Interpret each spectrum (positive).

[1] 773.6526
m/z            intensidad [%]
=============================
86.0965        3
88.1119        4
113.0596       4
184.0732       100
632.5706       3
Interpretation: Lipid SM 39:1;O2 (C44H89N2O6P, [M+H]+); chains and positions are not fixed. Retention 991 s. CE 30.

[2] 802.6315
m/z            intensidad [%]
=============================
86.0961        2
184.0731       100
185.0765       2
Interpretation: Lipid PC 37:1 (C45H88NO8P, [M+H]+); chains and positions are not fixed. Retention 991 s. CE 30.

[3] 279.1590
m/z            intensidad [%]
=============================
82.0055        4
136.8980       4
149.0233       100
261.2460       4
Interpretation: Ion formula C16H23O4+; adduct and structure open. Class: Benzene and substituted derivatives. Retention 991 s. CE 30.
Structure candidates for C16H22O4 [M+H]+, most likely first: Dibutyl phthalate, CCCCOC(=O)c1ccccc1C(=O)OCCCC: 0.26; Diisobutyl phthalate, CC(C)COC(=O)c1ccccc1C(=O)OCC(C)C: 0.05; Octyl hydrogen phthalate, CCCCCCCCOC(=O)c1ccccc1C(=O)O: 0.04; none of these: 0.65

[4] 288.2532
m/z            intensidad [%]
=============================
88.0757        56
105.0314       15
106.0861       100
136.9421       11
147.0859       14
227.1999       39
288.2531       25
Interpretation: Lauryl diethanolamide, CCCCCCCCCCCC(=O)N(CCO)CCO or a close isomer (C16H33NO3, [M+H]+). Class: Fatty Acyls. Retention 992 s. CE 30.
Structure candidates for C16H33NO3 [M+H]+, most likely first: Lauryl diethanolamide, CCCCCCCCCCCC(=O)N(CCO)CCO: 0.16; none of these: 0.84

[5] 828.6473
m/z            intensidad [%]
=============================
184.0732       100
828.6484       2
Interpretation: Best ion formula, uncertain: C47H91NO8P+. Retention 993 s. CE 30.

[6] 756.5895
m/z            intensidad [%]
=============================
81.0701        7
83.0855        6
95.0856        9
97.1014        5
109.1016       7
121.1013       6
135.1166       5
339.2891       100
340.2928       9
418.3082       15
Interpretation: Lipid PE O-38:3 (C43H82NO7P, [M+H]+); chains and positions are not fixed. Retention 994 s. CE 30.

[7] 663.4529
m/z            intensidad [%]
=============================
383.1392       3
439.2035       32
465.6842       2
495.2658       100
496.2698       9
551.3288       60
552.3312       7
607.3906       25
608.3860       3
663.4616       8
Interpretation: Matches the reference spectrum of Tris(2,4-di-tert-butylphenyl)phosphate. Formula C42H63O4P, ion [M+H]+, structure CC(C)(C)c1ccc(OP(=O)(Oc2ccc(C(C)(C)C)cc2C(C)(C)C)Oc2ccc(C(C)(C)C)cc2C(C)(C)C)c(C(C)(C)C)c1. Compound class: Organic phosphoric acids and derivatives. Retention 994 s. CE 30.

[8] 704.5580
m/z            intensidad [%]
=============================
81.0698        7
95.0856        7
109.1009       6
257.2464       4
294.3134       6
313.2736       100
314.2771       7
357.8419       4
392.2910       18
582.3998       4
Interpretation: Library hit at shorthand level: PE O-34:1 | C39H78NO7P | [M+H]+. Class: ether phosphatidylethanolamine. Retention 994 s. CE 30.

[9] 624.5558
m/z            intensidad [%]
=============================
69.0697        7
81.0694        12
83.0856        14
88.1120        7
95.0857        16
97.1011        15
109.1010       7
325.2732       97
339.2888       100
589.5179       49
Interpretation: [M+NH4]+ of DG 17:1_18:1, C38H70O5 (rule-based lipid annotation). Retention 995 s. CE 30.

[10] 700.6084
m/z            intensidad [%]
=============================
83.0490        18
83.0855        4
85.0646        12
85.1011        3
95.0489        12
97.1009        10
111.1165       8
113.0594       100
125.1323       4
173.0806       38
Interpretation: Ion formula C41H82NO7+; adduct and structure open. Retention 996 s. CE 30.

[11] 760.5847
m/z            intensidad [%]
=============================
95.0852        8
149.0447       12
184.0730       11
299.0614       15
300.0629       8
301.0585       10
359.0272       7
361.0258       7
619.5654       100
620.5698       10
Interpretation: Ion formula C42H83NO8P+; adduct and structure open. Class: Glycerophospholipids. Retention 996 s. CE 30.

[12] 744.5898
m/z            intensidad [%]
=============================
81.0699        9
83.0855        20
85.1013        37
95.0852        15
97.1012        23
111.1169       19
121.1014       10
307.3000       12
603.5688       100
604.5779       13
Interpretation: Best ion formula, uncertain: C42H83NO7P+. Retention 996 s. CE 30.

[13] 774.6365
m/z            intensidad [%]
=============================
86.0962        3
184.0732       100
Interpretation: ether phosphatidylcholine; PC O-36:1; C44H88NO7P; [M+H]+. Retention 996 s. CE 30.

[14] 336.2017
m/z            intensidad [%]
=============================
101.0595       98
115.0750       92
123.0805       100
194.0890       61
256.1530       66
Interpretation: Ion formula C15H30NO7+; adduct and structure open. Another ion of the same compound would help confirm this. Retention 996 s. CE 30.

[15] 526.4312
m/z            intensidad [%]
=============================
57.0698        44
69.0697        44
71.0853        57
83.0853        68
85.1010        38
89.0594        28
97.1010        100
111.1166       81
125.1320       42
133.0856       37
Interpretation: Likely formula C27H56O8 ([M+NH4]+, ion C27H60NO8+). Retention 996 s. CE 30.
Structure candidates for C27H56O8 [M+NH4]+, most likely first: CCCCCCCCCCCCCOCCOCCOCCOCCOCCOCCOCCO: 0.18; CC(C)CCCCCCCCCCOCCOCCOCCOCCOCCOCCOCCO: 0.14; none of these: 0.68

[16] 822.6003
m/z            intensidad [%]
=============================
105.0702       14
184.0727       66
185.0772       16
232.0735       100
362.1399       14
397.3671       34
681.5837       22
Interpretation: Ion formula C47H85NO8P+; adduct and structure open. Class: Glycerophospholipids. Retention 997 s. CE 30.

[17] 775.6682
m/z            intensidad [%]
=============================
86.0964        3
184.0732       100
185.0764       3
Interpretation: SM 39:0;O2, C44H91N2O6P, [M+H]+; sphingomyelin by its class-specific fragments. Retention 997 s. CE 30.

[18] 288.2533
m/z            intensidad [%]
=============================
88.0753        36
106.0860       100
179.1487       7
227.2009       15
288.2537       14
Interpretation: Lauryl diethanolamide, CCCCCCCCCCCC(=O)N(CCO)CCO or a close isomer (C16H33NO3, [M+H]+). Class: Fatty Acyls. Retention 998 s. CE 30.
Structure candidates for C16H33NO3 [M+H]+, most likely first: Lauryl diethanolamide, CCCCCCCCCCCC(=O)N(CCO)CCO: 0.16; none of these: 0.84

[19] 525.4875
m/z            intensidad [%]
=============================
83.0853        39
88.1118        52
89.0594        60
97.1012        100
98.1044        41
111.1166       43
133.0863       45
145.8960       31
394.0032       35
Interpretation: Ion formula C33H65O4+; adduct and structure open. Another ion of the same compound would help confirm this. Retention 998 s. CE 30.

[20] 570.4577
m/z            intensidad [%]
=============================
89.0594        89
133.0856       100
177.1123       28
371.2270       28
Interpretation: Likely formula C29H60O9 ([M+NH4]+, ion C29H64NO9+). Class: Organooxygen compounds. Retention 998 s. CE 30.
Structure candidates for C29H60O9 [M+NH4]+, most likely first: CCCCCCCCCCCC(C)OCCOCCOCCOCCOCCOCCOCCOCCO: 0.26; CCCCCCCCCCCCCOCCOCCOCCOCCOCCOCCOCCOCCO: 0.14; CCCCCCCCCCC(CC)OCCOCCOCCOCCOCCOCCOCCOCCO (in silico): 0.04; CCCCCCC(CCCCCC)OCCOCCOCCOCCOCCOCCOCCOCCO (in silico): 0.03; none of these: 0.53

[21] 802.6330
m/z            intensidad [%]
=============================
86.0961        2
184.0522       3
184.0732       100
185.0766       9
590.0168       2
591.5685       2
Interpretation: Level 3: PC 37:1 | C45H88NO8P | [M+H]+. Retention 998 s. CE 30.

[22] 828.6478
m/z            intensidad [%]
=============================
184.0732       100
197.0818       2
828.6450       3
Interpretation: Ion formula C47H91NO8P+; adduct and structure open. Class: Glycerophospholipids. Retention 999 s. CE 30.

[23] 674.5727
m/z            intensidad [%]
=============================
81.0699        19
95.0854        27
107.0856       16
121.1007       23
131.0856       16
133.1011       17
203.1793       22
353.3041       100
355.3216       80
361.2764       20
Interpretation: Ion formula C42H76NO5+; adduct and structure open. Class: Glycerolipids. Retention 1000 s. CE 30.

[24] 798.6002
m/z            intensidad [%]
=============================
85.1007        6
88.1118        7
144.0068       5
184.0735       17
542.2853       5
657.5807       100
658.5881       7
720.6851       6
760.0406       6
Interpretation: Ion formula C45H85NO8P+; adduct and structure open. Class: Glycerophospholipids. Retention 1000 s. CE 30.

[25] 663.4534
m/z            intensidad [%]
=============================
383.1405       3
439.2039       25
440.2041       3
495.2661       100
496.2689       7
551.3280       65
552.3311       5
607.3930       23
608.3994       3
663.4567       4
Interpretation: [M+H]+, C42H63O4P, CC(C)(C)c1ccc(OP(=O)(Oc2ccc(C(C)(C)C)cc2C(C)(C)C)Oc2ccc(C(C)(C)C)cc2C(C)(C)C)c(C(C)(C)C)c1, Tris(2,4-di-tert-butylphenyl)phosphate [level 2]. Compound class: Organic acids and derivatives > Organic phosphoric acids and derivatives. Retention 1001 s. CE 30.

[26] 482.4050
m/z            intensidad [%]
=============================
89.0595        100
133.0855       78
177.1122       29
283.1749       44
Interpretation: Likely formula C25H52O7 ([M+NH4]+, ion C25H56NO7+). Class: Organooxygen compounds. Retention 1001 s. CE 30.
Structure candidates for C25H52O7 [M+NH4]+, most likely first: CCCCCCCCCCCCCOCCOCCOCCOCCOCCOCCO: 0.28; CCCCCCCCCCCC(C)OCCOCCOCCOCCOCCOCCO (in silico): 0.06; none of these: 0.66

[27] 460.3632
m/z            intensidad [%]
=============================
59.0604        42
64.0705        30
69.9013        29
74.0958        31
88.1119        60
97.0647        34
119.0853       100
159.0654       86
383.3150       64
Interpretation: Ion formula C25H50NO6+; adduct and structure open. Class: Glycerolipids. Retention 1001 s. CE 30.

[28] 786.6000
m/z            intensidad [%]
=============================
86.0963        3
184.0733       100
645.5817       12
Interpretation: Ion formula C44H85NO8P+; adduct and structure open. Class: Glycerophospholipids. Retention 1001 s. CE 30.

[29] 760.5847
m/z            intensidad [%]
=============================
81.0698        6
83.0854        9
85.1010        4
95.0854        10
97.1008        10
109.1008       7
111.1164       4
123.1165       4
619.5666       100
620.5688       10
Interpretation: Fragments are those of a phosphatidylethanolamine. Mass fits PE 37:1, C42H82NO8P, as [M+H]+. Retention 1002 s. CE 30.

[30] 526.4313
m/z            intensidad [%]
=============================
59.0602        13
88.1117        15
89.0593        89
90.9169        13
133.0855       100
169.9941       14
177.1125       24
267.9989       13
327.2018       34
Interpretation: Likely formula C27H56O8 ([M+NH4]+, ion C27H60NO8+). Class: Organooxygen compounds. Retention 1002 s. CE 30.
Structure candidates for C27H56O8 [M+NH4]+, most likely first: CCCCCCCCCCCCCOCCOCCOCCOCCOCCOCCOCCO: 0.19; CCCCCCCCCCCC(C)OCCOCCOCCOCCOCCOCCOCCO (in silico): 0.10; none of these: 0.71

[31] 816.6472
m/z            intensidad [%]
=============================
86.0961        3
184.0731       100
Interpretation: Likely formula C46H90NO8P ([M+H]+, ion C46H91NO8P+). Class: Glycerophospholipids. Retention 1003 s. CE 30.

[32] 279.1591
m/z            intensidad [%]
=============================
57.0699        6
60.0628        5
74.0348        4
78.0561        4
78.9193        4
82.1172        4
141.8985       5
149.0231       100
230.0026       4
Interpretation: Likely formula C16H22O4 ([M+H]+, ion C16H23O4+). Class: Benzene and substituted derivatives. Retention 1003 s. CE 30.
Structure candidates for C16H22O4 [M+H]+, most likely first: Dibutyl phthalate, CCCCOC(=O)c1ccccc1C(=O)OCCCC: 0.29; Diisobutyl phthalate, CC(C)COC(=O)c1ccccc1C(=O)OCC(C)C: 0.17; none of these: 0.54

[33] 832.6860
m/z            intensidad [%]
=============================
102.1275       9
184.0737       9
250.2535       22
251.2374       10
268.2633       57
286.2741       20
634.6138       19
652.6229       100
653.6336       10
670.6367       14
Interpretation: Likely formula C47H93NO10 ([M+H]+, ion C47H94NO10+). Class: Sphingolipids. Retention 1003 s. CE 30.

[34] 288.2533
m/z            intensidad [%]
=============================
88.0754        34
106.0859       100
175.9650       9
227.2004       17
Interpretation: Lauryl diethanolamide, CCCCCCCCCCCC(=O)N(CCO)CCO or a close isomer (C16H33NO3, [M+H]+). Class: Fatty Acyls. Retention 1004 s. CE 30.
Structure candidates for C16H33NO3 [M+H]+, most likely first: Lauryl diethanolamide, CCCCCCCCCCCC(=O)N(CCO)CCO: 0.16; none of these: 0.84

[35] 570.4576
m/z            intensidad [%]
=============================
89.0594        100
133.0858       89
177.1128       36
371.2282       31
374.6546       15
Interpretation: Likely formula C29H60O9 ([M+NH4]+, ion C29H64NO9+). Class: Organooxygen compounds. Retention 1004 s. CE 30.
Structure candidates for C29H60O9 [M+NH4]+, most likely first: CCCCCCCCCCCC(C)OCCOCCOCCOCCOCCOCCOCCOCCO: 0.26; CCCCCCCCCCCCCOCCOCCOCCOCCOCCOCCOCCOCCO: 0.14; CCCCCCCCCCC(CC)OCCOCCOCCOCCOCCOCCOCCOCCO (in silico): 0.04; CCCCCCC(CCCCCC)OCCOCCOCCOCCOCCOCCOCCOCCO (in silico): 0.03; none of these: 0.53

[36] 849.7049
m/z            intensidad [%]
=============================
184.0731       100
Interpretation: Ion formula C47H98N2O8P+; adduct and structure open. Class: Glycerophospholipids. Retention 1004 s. CE 30.

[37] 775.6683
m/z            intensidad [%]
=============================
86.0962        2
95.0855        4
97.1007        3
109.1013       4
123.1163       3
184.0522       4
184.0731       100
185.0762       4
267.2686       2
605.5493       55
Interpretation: SM 39:0;O2, C44H91N2O6P, [M+H]+; sphingomyelin by its class-specific fragments. Retention 1004 s. CE 30.

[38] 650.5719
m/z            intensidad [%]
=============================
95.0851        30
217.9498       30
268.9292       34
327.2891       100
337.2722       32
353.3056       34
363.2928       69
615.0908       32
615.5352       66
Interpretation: Lipid: DG 37:3 (C40H72O5, [M+NH4]+). Retention 1005 s. CE 30.

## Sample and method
MS platform: Thermo Orbitrap ID-X Tribrid
Study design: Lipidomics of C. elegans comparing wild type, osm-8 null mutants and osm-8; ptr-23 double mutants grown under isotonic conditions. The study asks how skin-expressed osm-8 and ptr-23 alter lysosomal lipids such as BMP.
Method: positive mode lipidomics, C18
Run type: pooled QC
Run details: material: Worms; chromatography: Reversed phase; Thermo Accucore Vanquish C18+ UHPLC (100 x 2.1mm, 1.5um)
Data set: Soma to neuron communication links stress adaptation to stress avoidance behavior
